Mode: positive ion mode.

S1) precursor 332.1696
strong (>30%): 87.0441 [C4H7O2+] 143.0702 [C7H11O3+ (loss of C8H15NO4)] 229.1070 [C11H17O5+ (loss of C4H9NO2)]
medium (5-30%): 105.0546 [C4H9O3+] 113.0596 [C6H9O2+] 211.0965 [C11H15O4+ (loss of C4H11NO3)]
weak (<5%): 227.1277 [C12H19O4+ (loss of C3H7NO3)]
Result: Ion formula C15H26NO7+; adduct and structure open. Confidence 0.94. It comes off at 234 s.

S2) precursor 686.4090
strong (>30%): 89.0597 [C4H9O2+] 133.0858 [C6H13O3+] 135.0803 [C9H11O+] 161.0960 [C11H13O+] 311.1844 [C17H27O5+] 355.2112 [C19H31O6+]
medium (5-30%): 87.0440 [C4H7O2+] 113.0597 [C6H9O2+] 121.0646 [C8H9O+] 133.0648 [C9H9O+] 177.1119 [C8H17O4+] 187.1116 [C13H15O+] 205.1223 [C13H17O2+] 223.1330 [C13H19O3+] 267.1588 [C15H23O4+] 327.1414 328.1432 399.2382 [C21H35O7+]
weak (<5%): 173.0792 249.1481 [C15H21O3+]
Result: C35H60NO12+; most likely C35H56O12 as [M+NH4]+. No structure assigned. Confidence 0.95. It comes off at 240 s.
Ranked candidates for C35H56O12 [M+NH4]+: CC(C)(c1ccc(OCCOCCOCCOCCOCCO)cc1)c1ccc(OCCOCCOCCOCCOCCO)cc1 0.18; CC(C)(c1ccc(OCCOCCOCCOCCO)cc1)c1ccc(OCCOCCOCCOCCOCCOCCO)cc1 (in silico) 0.07; not listed 0.75

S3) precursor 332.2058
strong (>30%): 83.0857 [C6H11+] 113.0596 [C6H9O2+] 129.0547 [C6H9O3+] 152.0706 [C8H10NO2+ (loss of C8H20O4)] 164.0705 [C9H10NO2+ (loss of C7H20O4)]
medium (5-30%): 83.0492 [C5H7O+] 87.0441 [C4H7O2+] 95.0854 [C7H11+] 97.0647 [C6H9O+] 99.0441 [C5H7O2+] 101.0596 [C5H9O2+] 101.0961 [C6H13O+] 108.0806 109.1009 [C8H13+] 111.0442 [C6H7O2+] 134.0601 135.1166 [C10H15+ (loss of C6H15NO6)] 153.1273 [C10H17O+ (loss of C6H13NO5)] 187.1326 [C10H19O3+ (loss of C6H11NO3)] 297.1696 [C16H25O5+ (loss of H2O + NH3)] 315.1809 [C16H27O6+ (loss of NH3)]
Result: Ion formula C16H30NO6+; adduct and structure open. Confidence 0.93. It comes off at 243 s.

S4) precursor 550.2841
strong (>30%): 113.0596 [C6H9O2+] 199.0963 [C10H15O4+] 227.0913 [C11H15O5+] 315.1431 [C15H23O7+]
medium (5-30%): 89.0597 [C4H9O2+] 109.0647 [C7H9O+] 133.0858 [C6H13O3+] 135.0803 [C9H11O+] 137.0596 [C8H9O2+] 143.0338 [C6H7O4+] 153.0906 [C9H13O2+] 155.0702 [C8H11O3+] 181.0858 [C10H13O3+] 209.1171 [C12H17O3+] 243.1226 [C12H19O5+] 287.1483 [C14H23O6+] 359.1694 [C17H27O8+ (loss of C8H17NO4)] 533.2585 [C25H41O12+ (loss of NH3)]
weak (<5%): 271.1169 [C13H19O6+]
Result: C25H44NO12+; most likely C25H40O12 as [M+NH4]+. No structure assigned. Confidence 0.93. It comes off at 244 s.

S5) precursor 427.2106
strong (>30%): 135.0801 [C9H11O+] 173.0958 [C12H13O+] 209.1169 [C12H17O3+]
medium (5-30%): 107.0489 [C7H7O+]
Result: Ion formula C25H31O6+; adduct and structure open. Class: Benzene and substituted derivatives. Confidence 0.98. It comes off at 245 s.

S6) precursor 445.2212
strong (>30%): 135.0802 [C9H11O+] 143.0701 [C7H11O3+] 209.1169 [C12H17O3+]
medium (5-30%): 87.0440 [C4H7O2+] 107.0489 [C7H7O+] 173.0959 [C12H13O+]
weak (<5%): 191.1063 [C12H15O2+]
Result: C25H33O7+; most likely C25H32O7 as [M+H]+. No structure assigned. Class: Benzene and substituted derivatives. Confidence 0.98. It comes off at 246 s.
Ranked candidates for C25H32O7 [M+H]+: C=C(C)C(=O)OCC(O)COc1ccc(C(C)(C)c2ccc(OCC(O)CO)cc2)cc1 (in silico) 0.19; CC=CC(=O)OCC(O)COc1ccc(C(C)(C)c2ccc(OCC(O)CO)cc2)cc1 (in silico) 0.03; not listed 0.78

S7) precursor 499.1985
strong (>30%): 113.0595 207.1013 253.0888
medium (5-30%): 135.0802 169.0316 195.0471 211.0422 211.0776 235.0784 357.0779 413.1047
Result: Unassigned. It comes off at 249 s.

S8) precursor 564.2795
strong (>30%): 143.0702 [C7H11O3+] 173.0960 [C12H13O+]
medium (5-30%): 135.0803 [C9H11O+] 177.0757 [C7H13O5+] 191.1064 [C12H15O2+] 209.1170 [C12H17O3+] 277.1429 [C16H21O4+] 311.1481 [C16H23O6+]
weak (<5%): 305.1529 [C21H21O2+]
Result: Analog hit: {(Propane-2,2-diyl)bis[(4,1-phenylene)oxy]-2-hydroxypropane-3,1-diyl} bis(2-methylprop-2-enoate) | C=C(C)C(=O)OCC(O)COc1ccc(C(C)(C)c2ccc(OCC(O)COC(=O)C(=C)C)cc2)cc1 | [M+NH4]+ | delta +34.0055 | +H2O2. That gives C29H38O10 ([M+NH4]+). The link is tentative. It comes off at 249 s.

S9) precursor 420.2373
strong (>30%): 131.0702 [C6H11O3+] 135.0803 [C9H11O+] 179.1066 [C11H15O2+]
medium (5-30%): 113.0596 [C6H9O2+] 265.1431 [C15H21O4+ (loss of C8H13NO2)]
Result: C23H34NO6+; most likely C23H30O6 as [M+NH4]+. No structure assigned. Class: Benzene and substituted derivatives. Confidence 0.97. It comes off at 253 s.

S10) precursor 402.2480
strong (>30%): 113.0595 [C6H9O2+] 123.1166 [C9H15+] 151.1115 [C10H15O+] 385.2219 [C20H33O7+ (loss of NH3)]
medium (5-30%): 81.0699 [C6H9+] 83.0855 [C6H11+] 87.0440 [C4H7O2+] 89.0596 [C4H9O2+] 101.0596 [C5H9O2+] 109.1011 [C8H13+] 129.0544 [C6H9O3+] 133.0857 [C6H13O3+] 151.0969 [C6H15O4+] 169.1222 [C10H17O2+] 171.0649 [C8H11O4+] 189.1118 [C9H17O4+] 207.1380 [C13H19O2+ (loss of C7H17NO5)] 211.1326 [C12H19O3+ (loss of C8H17NO4)] 217.1064 [C10H17O5+ (loss of C10H19NO2)] 235.1329 297.1687 [C16H25O5+ (loss of C4H11NO2)]
weak (<5%): 109.0646 [C7H9O+] 133.1006 [C10H13+] 217.0716 [C9H13O6+ (loss of C11H23NO)] 279.1581
Result: C20H36NO7+; most likely C20H32O7 as [M+NH4]+. No structure assigned. Confidence 0.85. It comes off at 254 s.

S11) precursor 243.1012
strong (>30%): 105.0334 [C7H5O+ (loss of C8H10O2)] 165.0546 [C9H9O3+ (loss of C6H6)] 243.1014 [C15H15O3+ precursor]
medium (5-30%): 113.0597 [C6H9O2+ (loss of C9H6O)]
Result: C15H15O3+; most likely C15H14O3 as [M+H]+. No structure assigned. Class: Benzene and substituted derivatives. Confidence 0.99. It comes off at 258 s.

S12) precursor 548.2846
strong (>30%): 135.0802 [C9H11O+] 173.0959 [C12H13O+] 209.1170 [C12H17O3+]
medium (5-30%): 113.0595 [C6H9O2+] 143.0701 [C7H11O3+] 155.0701 [C8H11O3+] 427.2110 [C25H31O6+ (loss of C4H11NO3)]
weak (<5%): 191.1063 [C12H15O2+] 259.1325 [C16H19O3+]
Result: C29H42NO9+; most likely C29H38O9 as [M+NH4]+. No structure assigned. Confidence 0.95. It comes off at 262 s.
Ranked candidates for C29H38O9 [M+NH4]+: C=C(C)C(=O)OCC(O)COc1ccc(C(C)(C)c2ccc(OCC(O)COC(=O)C(C)CO)cc2)cc1 (in silico) 0.19; not listed 0.81

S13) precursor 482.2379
strong (>30%): 113.0596 [C6H9O2+] 436.1961 [C22H30NO8+ (loss of C2H6O)]
medium (5-30%): 178.0861 [C10H12NO2+] 190.0859 [C11H12NO2+] 454.2074 [C22H32NO9+ (loss of C2H4)]
weak (<5%): 132.0441 [C8H6NO+]
Result: Ion formula C24H36NO9+; adduct and structure open. Confidence 0.96. It comes off at 262 s.

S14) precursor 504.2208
strong (>30%): 113.0596 [C6H9O2+] 135.0803 [C9H11O+] 209.1171 [C12H17O3+] 227.0833 319.0857 504.2185 [C24H35NNaO9+ precursor]
medium (5-30%): 107.0489 [C7H7O+] 241.1044 [C10H18NaO5+] 267.1211
weak (<5%): 93.0102 191.1064 [C12H15O2+] 209.0748 269.1373 [C14H21O5+] 301.1194
Result: Ion formula C24H35NNaO9+; adduct and structure open. Class: Benzene and substituted derivatives. This ion alone may not settle the call. Confidence 0.94. It comes off at 262 s.

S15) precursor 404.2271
strong (>30%): 113.0595 [C6H9O2+]
medium (5-30%): 109.0647 [C7H9O+] 141.0908 [C8H13O2+] 153.0908 [C9H13O2+] 155.0701 [C8H11O3+] 169.0857 [C9H13O3+] 213.1119 [C11H17O4+ (loss of C8H17NO4)]
weak (<5%): 85.0648 [C5H9O+]
Result: C19H34NO8+; most likely C19H30O8 as [M+NH4]+. No structure assigned. Class: Carboxylic acids and derivatives. Confidence 0.99. It comes off at 264 s.

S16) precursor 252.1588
strong (>30%): 137.0469 [C7H7NO2+•] 152.0704 [C8H10NO2+ (loss of C6H12O)] 252.1590 [C14H22NO3+ precursor]
medium (5-30%): 134.0598 [C8H8NO+ (loss of C6H14O2)]
Result: C14H22NO3+; most likely C14H21NO3 as [M+H]+. No structure assigned. Confidence 0.99. It comes off at 270 s.
Ranked candidates for C14H21NO3 [M+H]+: 2-butoxyethyl 4-(methylamino)benzoate, CCCCOCCOC(=O)c1ccc(NC)cc1 0.45; 2-(2-methylpropoxy)ethyl 4-(methylamino)benzoate, CNc1ccc(C(=O)OCCOCC(C)C)cc1 0.07; 2-[(2-methylpropan-2-yl)oxy]ethyl 4-(methylamino)benzoate, CNc1ccc(C(=O)OCCOC(C)(C)C)cc1 0.04; not listed 0.44

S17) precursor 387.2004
strong (>30%): 113.0596 [C6H9O2+] 213.1119 [C11H17O4+ (loss of C8H14O4)]
medium (5-30%): 81.0700 [C6H9+] 109.0647 [C7H9O+] 141.0908 [C8H13O2+] 181.0857 [C10H13O3+]
Result: Ion formula C19H31O8+; adduct and structure open. Class: Carboxylic acids and derivatives. Confidence 0.98. It comes off at 271 s.

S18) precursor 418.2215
strong (>30%): 129.0545 [C6H9O3+] 135.0803 [C9H11O+] 179.1065 [C11H15O2+]
medium (5-30%): 107.0490 [C7H7O+] 113.0596 [C6H9O2+] 119.0854 [C9H11+] 120.0887 235.1326 [C14H19O3+ (loss of C9H13NO3)] 263.1273 [C15H19O4+ (loss of C8H13NO2)] 327.1585 [C20H23O4+ (loss of C3H9NO2)]
Result: C23H32NO6+; most likely C23H28O6 as [M+NH4]+. No structure assigned. Confidence 0.99. It comes off at 272 s.

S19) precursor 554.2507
strong (>30%): 135.0801 [C9H11O+] 143.0700 [C7H11O3+]
medium (5-30%): 173.0958 [C12H13O+] 209.0726 [C12H14ClO+] 209.1167 [C12H17O3+] 227.0829 [C12H16ClO2+] 277.1425 [C16H21O4+] 301.1190 [C15H22ClO4+]
Result: C28H41ClNO8+; most likely C28H37ClO8 as [M+NH4]+. No structure assigned. Class: Benzene and substituted derivatives. Confidence 0.96. It comes off at 274 s.

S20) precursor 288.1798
strong (>30%): 83.0856 [C6H11+] 101.0960 [C6H13O+ (loss of C8H13NO4)] 106.0861 113.0596 [C6H9O2+ (loss of C8H17NO3)] 114.0630 271.1536 [C14H23O5+ (loss of NH3)]
medium (5-30%): 85.0284 [C4H5O2+] 87.0440 [C4H7O2+] 88.0757 103.0389 [C4H7O3+ (loss of C10H19NO2)] 143.0701 [C7H11O3+ (loss of C7H15NO2)] 153.0544 [C8H9O3+ (loss of C6H17NO2)] 171.0651 [C8H11O4+ (loss of C6H15NO)] 187.1325 [C10H19O3+ (loss of C4H7NO2)] 226.2163 227.2003 253.1433 [C14H21O4+ (loss of H2O + NH3)]
weak (<5%): 75.0442 [C3H7O2+] 149.1321 [C11H17+ (loss of C3H9NO5)] 167.1432 [C11H19O+ (loss of C3H7NO4)]
Result: Ion formula C14H26NO5+; adduct and structure open. Confidence 0.97. It comes off at 275 s.

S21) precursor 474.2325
strong (>30%): 143.0701 [C7H11O3+] 211.0962 [C11H15O4+]
medium (5-30%): 87.0440 [C4H7O2+] 113.0595 [C6H9O2+] 229.1068 [C11H17O5+] 371.1696 [C18H27O8+ (loss of C4H9NO2)] 439.1955 [C22H31O9+ (loss of H2O + NH3)]
Result: C22H36NO10+; most likely C22H32O10 as [M+NH4]+. No structure assigned. Confidence 0.97. It comes off at 279 s.
Ranked candidates for C22H32O10 [M+NH4]+: C=C(C)C(=O)OCC(O)COC(=O)C1CCCCC1C(=O)OCC(O)COC(=O)C(=C)C 0.17; C=C(C)C(=O)OCC(O)COC(=O)C1CCC(C(=O)OCC(O)COC(=O)C(=C)C)CC1 0.12; C=C(C)C(=O)OCC(O)COC(=O)C(=C)CC(C)(C)C(=O)OCC(O)COC(=O)C(=C)C 0.09; not listed 0.62

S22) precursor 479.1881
strong (>30%): 143.0701 [C7H11O3+] 479.1887 [C22H32NaO10+ precursor]
medium (5-30%): 87.0440 [C4H7O2+] 211.0962 [C11H15O4+] 229.1068 [C11H17O5+] 251.0886 [C11H16NaO5+] 337.1250 [C15H22NaO7+ (loss of C7H10O3)] 371.1697 [C18H27O8+ (loss of C4H5NaO2)]
weak (<5%): 113.0595 [C6H9O2+]
Result: C22H32NaO10+; most likely C22H32O10 as [M+Na]+. No structure assigned. Confidence 0.99. It comes off at 279 s.
Ranked candidates for C22H32O10 [M+Na]+: C=C(C)C(=O)OCC(O)COC(=O)C1CCCCC1C(=O)OCC(O)COC(=O)C(=C)C 0.08; C=C(C)C(=O)OCC(O)COC(=O)C1CCC(C(=O)OCC(O)COC(=O)C(=C)C)CC1 0.04; C=C(C)C(=O)OCC(O)COC(=O)C(=C)CC(C)(C)C(=O)OCC(O)COC(=O)C(=C)C 0.03; not listed 0.85

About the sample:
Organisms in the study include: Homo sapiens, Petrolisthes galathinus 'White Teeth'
Mass spectrometer: Q Exactive
Extract: methanol-water (1:1)
Method: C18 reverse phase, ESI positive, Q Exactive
Project: phase2 1000 teeth
Tags: Teeth, Stains
Repository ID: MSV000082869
